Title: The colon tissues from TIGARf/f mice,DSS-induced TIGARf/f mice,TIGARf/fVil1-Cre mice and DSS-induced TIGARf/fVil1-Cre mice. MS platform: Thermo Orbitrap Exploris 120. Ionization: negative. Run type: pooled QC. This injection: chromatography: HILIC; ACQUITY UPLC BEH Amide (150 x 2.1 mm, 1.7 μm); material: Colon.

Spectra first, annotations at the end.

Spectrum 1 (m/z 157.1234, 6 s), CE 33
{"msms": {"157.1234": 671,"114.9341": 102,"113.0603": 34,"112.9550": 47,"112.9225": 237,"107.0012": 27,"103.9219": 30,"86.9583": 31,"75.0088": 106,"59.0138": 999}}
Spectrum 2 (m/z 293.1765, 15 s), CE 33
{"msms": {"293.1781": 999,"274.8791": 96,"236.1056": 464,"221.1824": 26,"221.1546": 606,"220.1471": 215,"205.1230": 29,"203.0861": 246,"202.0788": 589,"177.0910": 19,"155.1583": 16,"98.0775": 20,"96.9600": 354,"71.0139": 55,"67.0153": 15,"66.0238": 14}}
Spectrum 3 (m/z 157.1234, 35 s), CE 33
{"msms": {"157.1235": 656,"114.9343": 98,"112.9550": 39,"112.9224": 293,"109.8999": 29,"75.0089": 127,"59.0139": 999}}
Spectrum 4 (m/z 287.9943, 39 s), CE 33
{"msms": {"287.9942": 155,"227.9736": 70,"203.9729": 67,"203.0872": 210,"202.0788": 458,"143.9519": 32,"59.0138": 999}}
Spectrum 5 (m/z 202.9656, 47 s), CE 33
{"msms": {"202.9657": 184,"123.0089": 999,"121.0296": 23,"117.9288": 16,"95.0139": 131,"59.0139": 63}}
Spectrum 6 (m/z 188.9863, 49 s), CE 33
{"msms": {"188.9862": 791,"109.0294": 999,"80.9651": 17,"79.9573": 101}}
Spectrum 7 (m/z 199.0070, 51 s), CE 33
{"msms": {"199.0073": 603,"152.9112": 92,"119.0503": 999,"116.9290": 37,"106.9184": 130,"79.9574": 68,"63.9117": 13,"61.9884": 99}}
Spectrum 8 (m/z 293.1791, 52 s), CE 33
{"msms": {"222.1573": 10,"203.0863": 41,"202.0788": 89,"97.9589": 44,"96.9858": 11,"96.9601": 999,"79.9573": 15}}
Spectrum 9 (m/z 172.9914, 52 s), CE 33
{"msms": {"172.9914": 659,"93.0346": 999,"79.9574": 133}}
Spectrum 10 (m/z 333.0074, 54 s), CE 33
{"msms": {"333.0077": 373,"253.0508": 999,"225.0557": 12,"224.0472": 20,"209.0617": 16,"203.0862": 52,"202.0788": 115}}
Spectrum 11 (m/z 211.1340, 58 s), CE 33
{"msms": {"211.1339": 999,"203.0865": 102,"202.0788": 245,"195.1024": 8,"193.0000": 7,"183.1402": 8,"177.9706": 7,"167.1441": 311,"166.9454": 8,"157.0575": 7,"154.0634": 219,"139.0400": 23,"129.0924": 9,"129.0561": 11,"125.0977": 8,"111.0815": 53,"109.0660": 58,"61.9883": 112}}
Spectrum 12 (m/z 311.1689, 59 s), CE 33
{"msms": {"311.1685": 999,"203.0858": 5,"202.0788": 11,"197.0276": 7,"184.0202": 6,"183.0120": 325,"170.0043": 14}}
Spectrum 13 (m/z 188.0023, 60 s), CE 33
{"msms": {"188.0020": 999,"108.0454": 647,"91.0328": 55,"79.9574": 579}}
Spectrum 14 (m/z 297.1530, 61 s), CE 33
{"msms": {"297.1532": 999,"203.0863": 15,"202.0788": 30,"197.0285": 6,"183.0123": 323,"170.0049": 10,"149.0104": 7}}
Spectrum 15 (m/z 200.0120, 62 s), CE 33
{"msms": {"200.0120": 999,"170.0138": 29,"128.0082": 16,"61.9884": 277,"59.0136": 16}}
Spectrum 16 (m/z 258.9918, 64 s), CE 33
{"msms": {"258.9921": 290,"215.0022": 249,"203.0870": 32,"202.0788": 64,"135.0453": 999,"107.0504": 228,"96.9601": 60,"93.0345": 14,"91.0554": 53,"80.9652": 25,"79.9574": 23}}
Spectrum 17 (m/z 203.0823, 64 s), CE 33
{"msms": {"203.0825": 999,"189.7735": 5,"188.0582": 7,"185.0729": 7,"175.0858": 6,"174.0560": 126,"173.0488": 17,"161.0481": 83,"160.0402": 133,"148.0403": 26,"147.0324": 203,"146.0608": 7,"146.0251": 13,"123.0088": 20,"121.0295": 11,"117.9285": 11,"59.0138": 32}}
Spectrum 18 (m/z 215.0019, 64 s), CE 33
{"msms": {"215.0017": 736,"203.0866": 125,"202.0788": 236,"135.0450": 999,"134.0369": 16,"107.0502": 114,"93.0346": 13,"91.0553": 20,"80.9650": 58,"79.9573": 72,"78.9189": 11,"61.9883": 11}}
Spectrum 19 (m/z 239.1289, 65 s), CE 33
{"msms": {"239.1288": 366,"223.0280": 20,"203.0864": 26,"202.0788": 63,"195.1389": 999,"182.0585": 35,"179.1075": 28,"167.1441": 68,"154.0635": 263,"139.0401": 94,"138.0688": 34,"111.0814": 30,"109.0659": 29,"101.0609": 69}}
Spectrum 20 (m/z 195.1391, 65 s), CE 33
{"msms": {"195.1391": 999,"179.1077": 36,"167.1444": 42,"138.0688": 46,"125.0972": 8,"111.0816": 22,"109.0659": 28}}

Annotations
1 (157.1234): Likely formula C9H18O2 ([M-H]-, ion C9H17O2-).
Peak formulas, by exact mass: m/z 59.0138 C2H3O2- loss of C7H14; m/z 157.1234 C9H17O2- precursor
Chance of each structure for C9H18O2 [M-H]-: 0.07 Heptyl acetate, CCCCCCCOC(C)=O; 0.07 3,5,5-trimethyl-hexanoic acid, CC(CC(=O)O)CC(C)(C)C; 0.86 none of these
2 (293.1765): Not annotated.
3 (157.1234): Likely formula C9H18O2 ([M-H]-, ion C9H17O2-).
Peak formulas, by exact mass: m/z 59.0139 C2H3O2- loss of C7H14; m/z 157.1235 C9H17O2- precursor
Chance of each structure for C9H18O2 [M-H]-: 0.07 Heptyl acetate, CCCCCCCOC(C)=O; 0.07 3,5,5-trimethyl-hexanoic acid, CC(CC(=O)O)CC(C)(C)C; 0.86 none of these
4 (287.9943): No annotation.
5 (202.9656): Likely formula C6H4O6S ([M-H]-, ion C6H3O6S-).
Peak formulas, by exact mass: m/z 95.0139 C5H3O2-; m/z 202.9657 C6H3O6S- precursor
Chance of each structure for C6H4O6S [M-H]-: 0.39 (3,6-dioxocyclohexa-1,4-dien-1-yl) hydrogen sulfate, O=C1C=CC(=O)C(OS(=O)(=O)O)=C1; 0.07 2-hydroxy-3,6-dioxocyclohexa-1,4-diene-1-sulfonic acid, O=C1C=CC(=O)C(S(=O)(=O)O)=C1O; 0.54 none of these
6 (188.9863): Likely formula C6H6O5S ([M-H]-, ion C6H5O5S-).
Peak formulas, by exact mass: m/z 109.0294 C6H5O2- loss of SO3; m/z 188.9862 C6H5O5S- precursor
Chance of each structure for C6H6O5S [M-H]-: 0.33 Pyrocatechol sulfate, O=S(=O)(O)Oc1ccccc1O; 0.05 Quinol sulfate, O=S(=O)(O)Oc1ccc(O)cc1; 0.62 none of these
7 (199.0070): Likely formula C8H8O4S ([M-H]-, ion C8H7O4S-). Likely class: Organic sulfuric acids and derivatives.
Peak formulas, by exact mass: m/z 119.0503 C8H7O- loss of SO3; m/z 199.0073 C8H7O4S- precursor
Chance of each structure for C8H8O4S [M-H]-: 0.19 (3-ethenylphenyl)oxidanesulfonic acid, C=Cc1cccc(OS(=O)(=O)O)c1; 0.10 4-vinylphenol sulfate, C=Cc1ccc(OS(=O)(=O)O)cc1; 0.04 2-phenylethenyl hydrogen sulfate, O=S(=O)(O)OC=Cc1ccccc1; 0.67 none of these
8 (293.1791): Likely formula C14H30O4S ([M-H]-, ion C14H29O4S-). Likely class: Organic sulfuric acids and derivatives.
Peak formulas, by exact mass: m/z 96.9601 HO4S-
Chance of each structure for C14H30O4S [M-H]-: 0.49 sodium-tetradecyl-sulfate, CCCCC(CC)CCC(CC(C)C)OS(=O)(=O)O; 0.12 Myristyl sulfate, CCCCCCCCCCCCCCOS(=O)(=O)O; 0.03 7-methyltridecyl hydrogen sulfate, CCCCCCC(C)CCCCCCOS(=O)(=O)O; 0.36 none of these
9 (172.9914): Best structure, with high confidence: Phenylsulfate, O=S(=O)(O)Oc1ccccc1 (C6H6O4S, [M-H]-). Likely class: Organic sulfuric acids and derivatives.
Peak formulas, by exact mass: m/z 93.0346 C6H5O- (piece *Oc1ccccc1); m/z 172.9914 C6H5O4S- precursor
Chance of each structure for C6H6O4S [M-H]-: 0.94 Phenylsulfate, O=S(=O)(O)Oc1ccccc1; 0.06 none of these
10 (333.0074): Likely formula C15H10O7S ([M-H]-, ion C15H9O7S-). Likely class: Isoflavonoids.
Peak formulas, by exact mass: m/z 253.0508 C15H9O4- loss of SO3; m/z 333.0077 C15H9O7S- precursor
11 (211.1340): The ion is C12H19O3-.
Peak formulas, by exact mass: m/z 109.0660 C7H9O-; m/z 111.0815 C7H11O-; m/z 139.0400 C7H7O3- loss of C5H12; m/z 154.0634 C8H10O3-•; m/z 167.1441 C11H19O- loss of CO2; m/z 211.1339 C12H19O3- precursor
12 (311.1689): Likely formula C17H28O3S ([M-H]-, ion C17H27O3S-). Likely class: Benzene and substituted derivatives.
Peak formulas, by exact mass: m/z 183.0120 C8H7O3S-; m/z 311.1685 C17H27O3S- precursor
Chance of each structure for C17H28O3S [M-H]-: 0.13 4-undecan-3-ylbenzenesulfonic acid, CCCCCCCCC(CC)c1ccc(S(=O)(=O)O)cc1; 0.11 4-undecan-6-ylbenzenesulfonic acid, CCCCCC(CCCCC)c1ccc(S(=O)(=O)O)cc1; 0.07 C11-LAS, CCCCCCC(CCCC)c1ccc(S(=O)(=O)O)cc1; 0.07 4-undecan-2-ylbenzenesulfonic acid, CCCCCCCCCC(C)c1ccc(S(=O)(=O)O)cc1; 0.62 none of these
13 (188.0023): Likely formula C6H7NO4S ([M-H]-, ion C6H6NO4S-).
Peak formulas, by exact mass: m/z 108.0454 C6H6NO- loss of SO3; m/z 188.0020 C6H6NO4S- precursor
Chance of each structure for C6H7NO4S [M-H]-: 0.11 Cc1ccc(OS(=O)(=O)O)cn1 (in silico); 0.10 2-Aminophenyl sulfate, Nc1ccccc1OS(=O)(=O)O; 0.10 2-aminophenol-4-sulfonic acid, Nc1cc(S(=O)(=O)O)ccc1O; 0.69 none of these
14 (297.1530): Likely formula C16H26O3S ([M-H]-, ion C16H25O3S-). Likely class: Benzene and substituted derivatives.
Peak formulas, by exact mass: m/z 183.0123 C8H7O3S-; m/z 297.1532 C16H25O3S- precursor
Chance of each structure for C16H26O3S [M-H]-: 0.18 4-decan-3-ylbenzenesulfonic acid, CCCCCCCC(CC)c1ccc(S(=O)(=O)O)cc1; 0.07 4-decan-2-ylbenzenesulfonic acid, CCCCCCCCC(C)c1ccc(S(=O)(=O)O)cc1; 0.05 4-decylbenzenesulfonic acid, CCCCCCCCCCc1ccc(S(=O)(=O)O)cc1; 0.04 4-decan-5-ylbenzenesulfonic acid, CCCCCC(CCCC)c1ccc(S(=O)(=O)O)cc1; 0.04 C10-LAS, CCCCCCC(CCC)c1ccc(S(=O)(=O)O)cc1; 0.62 none of these
15 (200.0120): The ion is C8H7ClNO3-.
Peak formulas, by exact mass: m/z 59.0136 C2H3O2-; m/z 200.0120 C8H7ClNO3- precursor
16 (258.9918): Likely formula C9H8O7S ([M-H]-, ion C9H7O7S-).
Peak formulas, by exact mass: m/z 91.0554 C7H7-; m/z 96.9601 HO4S-; m/z 107.0504 C7H7O-; m/z 135.0453 C8H7O2-; m/z 215.0022 C8H7O5S- loss of CO2; m/z 258.9921 C9H7O7S- precursor
Chance of each structure for C9H8O7S [M-H]-: 0.44 2-oxo-3-[4-(sulfooxy)phenyl]propanoic acid, O=C(O)C(=O)Cc1ccc(OS(=O)(=O)O)cc1; 0.56 none of these
17 (203.0823): Best ion formula, uncertain: C11H11N2O2-.
Peak formulas, by exact mass: m/z 59.0138 C2H3O2-; m/z 121.0295 C7H5O2- loss of C4H6N2; m/z 147.0324 C8H5NO2-•; m/z 148.0403 C8H6NO2- loss of C3H5N; m/z 160.0402 C9H6NO2- loss of C2H5N; m/z 161.0481 C9H7NO2-•; m/z 174.0560 C10H8NO2- loss of CH3N
18 (215.0019): The ion is C8H7O5S-. Likely class: Organic sulfuric acids and derivatives. Co-elutes with 16, which gives this ion as a fragment: possibly formed in the source.
Peak formulas, by exact mass: m/z 80.9650 HO3S-; m/z 107.0502 C7H7O-; m/z 135.0450 C8H7O2- loss of SO3; m/z 215.0017 C8H7O5S- precursor
19 (239.1289): The ion is C13H19O4-.
Peak formulas, by exact mass: m/z 101.0609 C5H9O2-; m/z 139.0401 C7H7O3-; m/z 154.0635 C8H10O3-•; m/z 167.1441 C11H19O- loss of C2O3; m/z 195.1389 C12H19O2- loss of CO2; m/z 239.1288 C13H19O4- precursor
20 (195.1391): The ion is C12H19O2-.
Peak formulas, by exact mass: m/z 109.0659 C7H9O- loss of C5H10O; m/z 111.0816 C7H11O- loss of C5H8O; m/z 125.0972 C8H13O- loss of C4H6O; m/z 138.0688 C8H10O2-•; m/z 167.1444 C11H19O- loss of CO; m/z 179.1077 C11H15O2- loss of CH4; m/z 195.1391 C12H19O2- precursor
